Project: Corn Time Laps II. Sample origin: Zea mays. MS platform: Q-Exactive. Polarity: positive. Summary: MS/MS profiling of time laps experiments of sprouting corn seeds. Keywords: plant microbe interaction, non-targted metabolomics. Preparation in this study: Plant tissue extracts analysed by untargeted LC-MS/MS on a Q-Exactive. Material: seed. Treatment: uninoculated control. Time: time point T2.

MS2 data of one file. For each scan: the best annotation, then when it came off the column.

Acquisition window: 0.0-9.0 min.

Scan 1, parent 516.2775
(84.044; 999) C4H6NO+
(240.098; 917) C10H14N3O4+
(101.071; 893) C4H9N2O+
(239.114; 864) C10H15N4O3+
(129.066; 778) C5H9N2O2+
(498.266; 739) C21H36N7O7+
(128.082; 602) C5H10N3O+
(242.150; 590) C11H20N3O3+
(368.157; 508) C15H22N5O6+
(243.134; 494) C11H19N2O4+
(211.119; 470) C9H15N4O2+
(86.096; 372) C5H12N+
(229.155; 366) C11H21N2O3+
(83.061; 354) C4H7N2+
(116.071; 354) C5H10NO2+
(257.124; 336)
(260.160; 324) C11H22N3O4+
(146.093; 311) C5H12N3O2+
(197.128; 263) C10H17N2O2+
(222.088; 222) C10H12N3O3+
(351.130; 182) C17H21NO7+•
(212.103; 168) C9H14N3O3+
Identity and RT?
Likely formula C21H37N7O8 ([M+H]+, ion C21H38N7O8+). Likely class: Polypeptides. (p = 0.98). tR 1.0 min.
Candidates for C21H37N7O8 [M+H]+, with the chance of each: CC(C)CC(NC(=O)C(CCC(N)=O)NC(=O)C(CCC(N)=O)NC(=O)C(N)CCC(N)=O)C(=O)O (in silico), p=7% | CCC(C)C(NC(=O)C(CCC(N)=O)NC(=O)C(CCC(N)=O)NC(=O)C(N)CCC(N)=O)C(=O)O (in silico), p=5% | other, p=88%

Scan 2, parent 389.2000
(129.066; 999) C5H9N2O2+
(84.044; 904) C4H6NO+
(240.098; 893) C10H14N3O4+
(132.102; 519) C6H14NO2+
(86.097; 508) C5H12N+
(212.103; 415) C9H14N3O3+
(102.055; 279) C4H8NO2+
(243.134; 272) C11H19N2O4+
(371.192; 237) C16H27N4O6+
(258.108; 220) C10H16N3O5+
(195.076; 200) C9H11N2O3+
(197.128; 179) C10H17N2O2+
(147.077; 137) C5H11N2O3+
(241.082; 134) C10H13N2O5+
(83.061; 125) C4H7N2+
(223.072; 121)
(354.166; 112) C16H24N3O6+
(242.150; 89) C11H20N3O3+
(167.082; 78) C8H11N2O2+
(308.160; 71) C15H22N3O4+
(213.087; 64) C9H13N2O4+
(101.071; 51) C4H9N2O+
Which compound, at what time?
Likely formula C16H28N4O7 ([M+H]+, ion C16H29N4O7+). (p = 0.91). tR 1.1 min.
Candidates for C16H28N4O7 [M+H]+, with the chance of each: Gln-Glu-Ile, CCC(C)C(NC(=O)C(CCC(=O)O)NC(=O)C(N)CCC(N)=O)C(=O)O, p=6% | Glu-Gln-Ile, CCC(C)C(NC(=O)C(CCC(N)=O)NC(=O)C(N)CCC(=O)O)C(=O)O, p=4% | other, p=90%

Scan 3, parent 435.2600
(391.270; 999) C21H35N4O3+
(147.044; 715) C9H7O2+
(129.139; 457) C7H17N2+
(171.149; 383) C9H19N2O+
(100.076; 347) C5H10NO+
(112.112; 338) C7H14N+
(245.233; 160) C12H29N4O+
(204.102; 127) C12H14NO2+
(275.175; 102) C16H23N2O2+
(317.186; 98) C18H25N2O3+
(435.263; 52) C22H35N4O5+ precursor
(84.081; 50) C5H10N+
(99.092; 49) C5H11N2+
(119.049; 41) C8H7O+
(218.116; 37)
(349.259; 37)
(374.243; 34)
(209.103; 31)
Which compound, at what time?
Likely formula C22H34N4O5 ([M+H]+, ion C22H35N4O5+). Likely class: Cinnamic acids and derivatives. (p = 0.91). tR 1.4 min.
Candidates for C22H34N4O5 [M+H]+, with the chance of each: NCCCN(CCCCNCCCNC(=O)CC(=O)O)C(=O)C=Cc1ccc(O)cc1 (in silico), p=9% | O=C(O)CC(=O)NCCCNCCCCNCCCNC(=O)C=Cc1ccc(O)cc1 (in silico), p=5% | other, p=86%

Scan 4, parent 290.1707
(159.113; 999) C7H15N2O2+
(131.081; 686) C5H11N2O2+
(86.096; 539) C5H12N+
(159.076; 486) C6H11N2O3+
(132.102; 347) C6H14NO2+
(86.060; 282) C4H8NO+
(113.071; 265) C5H9N2O+
(187.108; 215) C8H15N2O3+
(272.160; 147) C12H22N3O4+
(114.091; 102) C6H12NO+
(87.055; 83) C3H7N2O+
(104.071; 81) C4H10NO2+
(141.066; 60) C6H9N2O2+
(96.044; 51) C5H6NO+
(233.149; 47) C10H21N2O4+
(173.129; 40) C8H17N2O2+
(203.139; 26)
(158.117; 25)
(226.154; 25)
(169.133; 23)
(157.133; 23)
Which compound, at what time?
Likely formula C12H23N3O5 ([M+H]+, ion C12H24N3O5+). Likely class: Carboxylic acids and derivatives. (p = 0.97). tR 0.8 min.
Candidates for C12H23N3O5 [M+H]+, with the chance of each: Gly-Thr-Leu, CC(C)CC(NC(=O)C(NC(=O)CN)C(C)O)C(=O)O, p=12% | Ser-Ala-Leu, CC(C)CC(NC(=O)C(C)NC(=O)C(N)CO)C(=O)O, p=3% | other, p=85%

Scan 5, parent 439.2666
(223.156; 999) C11H19N4O+
(110.071; 854) C5H8N3+
(251.150; 681) C12H19N4O2+
(178.134; 393) C10H16N3+
(346.224; 164) C18H28N5O2+
(86.096; 156) C5H12N+
(439.269; 135) C20H35N6O5+ precursor
(138.066; 115) C6H8N3O+
(206.129; 61) C11H16N3O+
(364.235; 57) C18H30N5O3+
(199.181; 53) C11H23N2O+
(227.175; 37)
(83.060; 23)
(166.061; 20)
Which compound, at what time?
Likely formula C20H34N6O5 ([M+H]+, ion C20H35N6O5+). (p = 1.00). tR 1.0 min.

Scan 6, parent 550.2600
(240.098; 999)
(84.045; 912) C4H6NO+
(101.071; 720) C4H9N2O+
(239.113; 688)
(129.066; 563) C5H9N2O2+
(532.250; 562) C24H34N7O7+
(276.135; 536) C14H18N3O3+
(277.117; 446)
(128.082; 420) C5H10N3O+
(120.080; 346) C8H10N+
(368.156; 329) C15H22N5O6+
(83.060; 325) C4H7N2+
(211.119; 312) C9H15N4O2+
(257.124; 310)
(146.092; 262) C5H12N3O2+
(212.102; 247) C9H14N3O3+
(231.114; 243) C13H15N2O2+
(294.144; 239) C14H20N3O4+
(222.088; 207) C10H12N3O3+
(367.173; 134)
(223.072; 119)
(166.087; 117) C9H12NO2+
Which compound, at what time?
Likely formula C24H35N7O8 ([M+H]+, ion C24H36N7O8+). Likely class: Polypeptides. (p = 0.98). tR 1.5 min.
Candidates for C24H35N7O8 [M+H]+, with the chance of each: NC(=O)CCC(N)C(=O)NC(CCC(N)=O)C(=O)NC(CCC(N)=O)C(=O)NC(Cc1ccccc1)C(=O)O (in silico), p=17% | CC(NC(=O)CN)C(=O)NC(CCC(N)=O)C(=O)NC(CCC(N)=O)C(=O)NC(Cc1ccccc1)C(=O)O (in silico), p=3% | other, p=80%

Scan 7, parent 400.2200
(143.118; 999) C7H15N2O+
(87.055; 894) C3H7N2O+
(229.155; 753) C11H21N2O3+
(171.113; 526) C8H15N2O2+
(196.060; 441) C9H10NO4+
(86.097; 383) C5H12N+
(195.077; 363) C9H11N2O3+
(230.114; 308) C9H16N3O4+
(116.071; 307) C5H10NO2+
(213.087; 289) C9H13N2O4+
(342.134; 242)
(285.155; 217) C12H21N4O4+
(171.077; 188) C7H11N2O3+
(212.102; 150) C9H14N3O3+
(372.145; 95)
(383.193; 92) C17H27N4O6+
(324.124; 81)
(110.071; 71) C5H8N3+
(354.134; 67)
(127.051; 64) C5H7N2O2+
(257.161; 64) C11H21N4O3+
(183.149; 38)
Annotation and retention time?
Likely formula C17H29N5O6 ([M+H]+, ion C17H30N5O6+). (p = 0.97). tR 1.4 min.
Candidates for C17H29N5O6 [M+H]+, with the chance of each: CC(C)CC(NC(=O)CN)C(=O)NC(CC(N)=O)C(=O)N1CCCC1C(=O)O (in silico), p=13% | CCC(C)C(NC(=O)CN)C(=O)NC(CC(N)=O)C(=O)N1CCCC1C(=O)O (in silico), p=3% | other, p=84%

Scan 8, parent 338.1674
(338.168; 999) C14H25N3NaO5+ precursor
(225.085; 338) C8H14N2NaO4+
(308.157; 320) C13H23N3NaO4+
(195.074; 236) C7H12N2NaO3+
(113.071; 135) C5H9N2O+
(128.032; 93) C3H7NNaO3+
(207.074; 77) C8H12N2NaO3+
(130.065; 62) C9H8N+
(120.081; 57) C8H10N+
(136.076; 54) C8H10NO+
(154.084; 47) C6H13NNaO2+
(193.097; 47) C10H13N2O2+
(86.096; 45) C5H12N+
(161.074; 44)
(156.077; 41) C6H10N3O2+
(150.058; 39)
(166.086; 35) C9H12NO2+
(104.053; 21)
(290.148; 20) C13H21N3NaO3+
(110.071; 12)
(251.136; 11)
(320.159; 11)
Which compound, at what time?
Likely formula C14H25N3O5 ([M+Na]+, ion C14H25N3NaO5+). (p = 0.95). tR 1.4 min.

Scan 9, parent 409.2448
(213.123; 999) C10H17N2O3+
(310.175; 657) C15H24N3O4+
(169.134; 546) C9H17N2O+
(197.128; 537) C10H17N2O2+
(409.245; 227) C20H33N4O5+ precursor
(126.055; 157) C6H8NO2+
(116.071; 148) C5H10NO2+
(98.060; 142) C5H8NO+
(195.113; 102) C10H15N2O2+
(294.180; 51) C15H24N3O3+
(136.076; 30)
(391.190; 30)
(167.118; 25)
Which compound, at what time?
Likely formula C20H32N4O5 ([M+H]+, ion C20H33N4O5+). Likely class: Polypeptides. (p = 1.00). tR 0.9 min.
Candidates for C20H32N4O5 [M+H]+, with the chance of each: CC(C)C(N)C(=O)N1CCCC1C(=O)N1CCCC1C(=O)N1CCCC1C(=O)O (in silico), p=22% | other, p=78%

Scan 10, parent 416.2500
(147.076; 999) C5H11N2O3+
(86.096; 637) C5H12N+
(130.050; 461) C5H8NO3+
(260.160; 278) C11H22N3O4+
(129.102; 141) C6H13N2O+
(246.145; 122) C10H20N3O4+
(143.118; 121) C7H15N2O+
(84.045; 117) C4H6NO+
(171.113; 100) C8H15N2O2+
(157.097; 94) C7H13N2O2+
(101.071; 84) C4H9N2O+
(196.145; 79) C10H18N3O+
(161.092; 74) C6H13N2O3+
(270.182; 71) C13H24N3O3+
(197.129; 67) C10H17N2O2+
(416.253; 58) C18H34N5O6+ precursor
(243.134; 57) C11H19N2O4+
(224.140; 45) C11H18N3O2+
(144.066; 42) C6H10NO3+
(242.151; 40) C11H20N3O3+
(398.241; 22)
(110.071; 22)
Identity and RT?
Likely formula C18H33N5O6 ([M+H]+, ion C18H34N5O6+). Likely class: Polypeptides. (p = 0.99). tR 1.5 min.

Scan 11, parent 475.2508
(101.071; 999) C4H9N2O+
(242.150; 548) C11H20N3O3+
(84.044; 491) C4H6NO+
(273.119; 388) C10H17N4O5+
(243.134; 380) C11H19N2O4+
(216.098; 350) C8H14N3O4+
(105.066; 305) C3H9N2O2+
(145.061; 261) C5H9N2O3+
(197.129; 260) C10H17N2O2+
(260.160; 260) C11H22N3O4+
(86.097; 223) C5H12N+
(457.239; 177) C19H33N6O7+
(181.060; 166) C8H9N2O3+
(198.087; 156) C8H12N3O3+
(132.102; 146) C6H14NO2+
(129.066; 146) C5H9N2O2+
(309.119; 139)
(83.060; 124) C4H7N2+
(344.155; 124) C13H22N5O6+
(327.128; 114)
(162.087; 109) C5H12N3O3+
(230.113; 93) C9H16N3O4+
Which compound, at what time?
Likely formula C19H34N6O8 ([M+H]+, ion C19H35N6O8+). (p = 0.99). tR 0.9 min.

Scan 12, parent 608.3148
(253.129; 999)
(235.119; 903) C11H15N4O2+
(156.077; 723) C6H10N3O2+
(608.315; 343) C26H42N9O8+ precursor
(110.071; 287) C5H8N3+
(257.125; 110)
(143.082; 64) C6H11N2O2+
(166.061; 63) C7H8N3O2+
(328.198; 63)
(186.087; 51) C7H12N3O3+
(115.087; 49) C5H11N2O+
(197.128; 46) C10H17N2O2+
(169.133; 40)
(116.070; 39)
(229.130; 39)
(285.156; 38)
(207.124; 35)
(214.083; 31)
(155.081; 30)
(356.194; 30)
(186.124; 30)
(311.170; 29)
Which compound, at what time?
Likely formula C26H41N9O8 ([M+H]+, ion C26H42N9O8+). Likely class: Polypeptides. (p = 0.97). tR 0.6 min.

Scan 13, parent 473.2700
(200.140; 999) C9H18N3O2+
(228.134; 774) C10H18N3O3+
(246.145; 770) C10H20N3O4+
(86.096; 659) C5H12N+
(147.076; 634) C5H11N2O3+
(327.203; 327) C15H27N4O4+
(130.050; 245) C5H8NO3+
(183.113; 230) C9H15N2O2+
(101.071; 187) C4H9N2O+
(141.103; 134)
(313.187; 81) C14H25N4O4+
(161.092; 79) C6H13N2O3+
(455.264; 74)
(84.045; 69) C4H6NO+
(268.167; 64)
(242.150; 61) C11H20N3O3+
(229.121; 58)
(186.125; 54)
(200.103; 51) C8H14N3O3+
(179.048; 51) C13H7O+
(155.083; 49)
(271.142; 49)
What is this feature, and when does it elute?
Likely formula C20H36N6O7 ([M+H]+, ion C20H37N6O7+). Likely class: Polypeptides. (p = 0.98). tR 1.2 min.

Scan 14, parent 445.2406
(147.076; 999) C5H11N2O3+
(186.087; 866) C7H12N3O3+
(86.096; 829) C5H12N+
(260.160; 499) C11H22N3O4+
(130.050; 364) C5H8NO3+
(299.171; 312) C13H23N4O4+
(169.061; 258) C7H9N2O3+
(84.045; 214) C4H6NO+
(101.071; 200) C4H9N2O+
(228.135; 193) C10H18N3O3+
(200.139; 187) C9H18N3O2+
(427.230; 151) C18H31N6O6+
(218.114; 150) C8H16N3O4+
(254.150; 147) C12H20N3O3+
(133.061; 119) C4H9N2O3+
(141.066; 116) C6H9N2O2+
(129.066; 105) C5H9N2O2+
(200.103; 100) C8H14N3O3+
(168.077; 86) C7H10N3O2+
(183.113; 86) C9H15N2O2+
(282.144; 81) C13H20N3O4+
(361.139; 75)
What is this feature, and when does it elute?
Likely formula C18H32N6O7 ([M+H]+, ion C18H33N6O7+). Likely class: Polypeptides. (p = 0.94). tR 0.6 min.

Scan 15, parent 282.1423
(282.142; 999) C11H21N3NaO4+ precursor
(169.058; 696) C5H10N2NaO3+
(104.053; 266)
(105.057; 120)
(154.084; 54) C6H13NNaO2+
(150.058; 44)
(264.133; 22)
(151.062; 21)
(234.098; 17)
What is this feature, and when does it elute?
Likely formula C11H21N3O4 ([M+Na]+, ion C11H21N3NaO4+). Likely class: Polypeptides. Another ion of the same compound would help confirm this. (p = 0.93). tR 0.9 min.

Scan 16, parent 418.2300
(86.096; 999) C5H12N+
(147.076; 864) C5H11N2O3+
(130.050; 399) C5H8NO3+
(260.160; 276) C11H22N3O4+
(186.087; 236) C7H12N3O3+
(216.098; 133) C8H14N3O4+
(84.045; 122) C4H6NO+
(159.076; 121) C6H11N2O3+
(254.150; 110) C12H20N3O3+
(131.082; 108) C5H11N2O2+
(169.061; 104) C7H9N2O3+
(116.071; 99) C5H10NO2+
(230.114; 75) C9H16N3O4+
(110.071; 66) C5H8N3+
(157.134; 62) C8H17N2O+
(233.150; 61) C10H21N2O4+
(243.134; 60) C11H19N2O4+
(299.171; 60) C13H23N4O4+
(105.066; 59) C3H9N2O2+
(129.066; 55) C5H9N2O2+
(200.103; 54) C8H14N3O3+
(75.055; 54) C2H7N2O+
What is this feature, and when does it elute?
Likely formula C17H31N5O7 ([M+H]+, ion C17H32N5O7+). (p = 0.92). tR 0.6 min.

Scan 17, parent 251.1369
(251.137; 999) C11H20N2NaO3+ precursor
(138.052; 386) C5H9NNaO2+
(154.084; 314) C6H13NNaO2+
(86.096; 18) C5H12N+
(117.091; 15)
(118.033; 9)
(96.927; 9)
Identity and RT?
Likely formula C11H20N2O3 ([M+Na]+, ion C11H20N2NaO3+). Likely class: Carboxylic acids and derivatives. (p = 0.98). tR 1.1 min.
Candidates for C11H20N2O3 [M+Na]+, with the chance of each: H-Ile-Pro-OH, CCC(C)C(N)C(=O)N1CCCC1C(=O)O, p=12% | Leucylproline, CC(C)CC(N)C(=O)N1CCCC1C(=O)O, p=11% | other, p=77%

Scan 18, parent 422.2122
(147.076; 999) C5H11N2O3+
(128.107; 739) C7H14NO+
(130.050; 514) C5H8NO3+
(302.170; 491) C13H24N3O5+
(243.134; 385) C11H19N2O4+
(338.171; 327) C16H24N3O5+
(86.096; 309) C5H12N+
(321.144; 282) C16H21N2O5+
(260.160; 265) C11H22N3O4+
(386.192; 217) C17H28N3O7+
(368.182; 204) C17H26N3O6+
(84.044; 172) C4H6NO+
(404.199; 168)
(97.028; 164) C5H5O2+
(239.139; 164) C12H19N2O3+
(351.155; 163) C17H23N2O6+
(192.065; 156) C10H10NO3+
(230.127; 139)
(197.128; 133) C10H17N2O2+
(120.081; 114) C8H10N+
(231.113; 107) C13H15N2O2+
(164.107; 96) C10H14NO+
What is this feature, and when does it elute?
Likely formula C17H31N3O9 ([M+H]+, ion C17H32N3O9+). Likely class: Carboxylic acids and derivatives. (p = 0.95). tR 0.6 min.

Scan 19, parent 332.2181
(86.096; 999) C5H12N+
(199.180; 458) C11H23N2O+
(227.176; 172) C12H23N2O2+
(219.134; 44) C9H19N2O4+
(201.123; 42) C9H17N2O3+
(314.208; 34)
(185.165; 32)
(144.066; 31)
(161.092; 26)
(162.096; 24)
Which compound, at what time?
Likely formula C15H29N3O5 ([M+H]+, ion C15H30N3O5+). Likely class: Polypeptides. (p = 0.98). tR 1.4 min.

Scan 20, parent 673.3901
(348.190; 999) C16H27N3NaO4+
(251.137; 276) C11H20N2NaO3+
(138.053; 159) C5H9NNaO2+
(235.105; 48) C10H16N2NaO3+
(233.126; 42)
What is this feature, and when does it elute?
Ion formula C32H54N6NaO8+; adduct and structure open. Likely class: Polypeptides. (p = 0.99). tR 1.1 min.

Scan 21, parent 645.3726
(449.250; 999) C21H33N6O5+
(645.373; 833) C31H49N8O7+ precursor
(156.077; 686) C6H10N3O2+
(169.133; 428) C9H17N2O+
(546.303; 389) C26H40N7O6+
(312.191; 323)
(197.128; 315) C10H17N2O2+
(126.055; 251) C6H8NO2+
(294.181; 246) C15H24N3O3+
(98.060; 223) C5H8NO+
(352.198; 195) C16H26N5O4+
(195.113; 187) C10H15N2O2+
(110.071; 171) C5H8N3+
(391.234; 141)
(215.140; 112) C10H19N2O3+
(490.302; 93) C25H40N5O5+
(363.240; 91) C19H31N4O3+
(167.118; 73) C9H15N2O+
(255.145; 70)
(409.246; 55)
(265.130; 51) C12H17N4O3+
(627.367; 50)
What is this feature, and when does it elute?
Likely formula C31H48N8O7 ([M+H]+, ion C31H49N8O7+). Likely class: Polypeptides. (p = 0.97). tR 0.8 min.
Candidates for C31H48N8O7 [M+H]+, with the chance of each: CC(C)C(N)C(=O)N1CCCC1C(=O)N1CCCC1C(=O)N1CCCC1C(=O)NC(C(=O)NC(Cc1cnc[nH]1)C(=O)O)C(C)C (in silico), p=16% | other, p=84%

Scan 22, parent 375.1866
(161.092; 999) C6H13N2O3+
(144.065; 994) C6H10NO3+
(187.108; 431) C8H15N2O3+
(84.044; 230) C4H6NO+
(86.096; 117) C5H12N+
(127.086; 77) C6H11N2O+
(142.086; 66) C7H12NO2+
(101.071; 62) C4H9N2O+
(169.097; 51) C8H13N2O2+
(215.103; 48) C9H15N2O4+
(104.053; 44)
(244.129; 44) C10H18N3O4+
(116.071; 44) C5H10NO2+
(150.058; 42)
(200.139; 40) C9H18N3O2+
(181.097; 29)
(209.092; 29)
(208.108; 28)
(357.157; 27)
(157.133; 27)
(147.076; 25)
(88.039; 24)
Identity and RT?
Likely formula C15H26N4O7 ([M+H]+, ion C15H27N4O7+). (p = 0.99). tR 0.6 min.
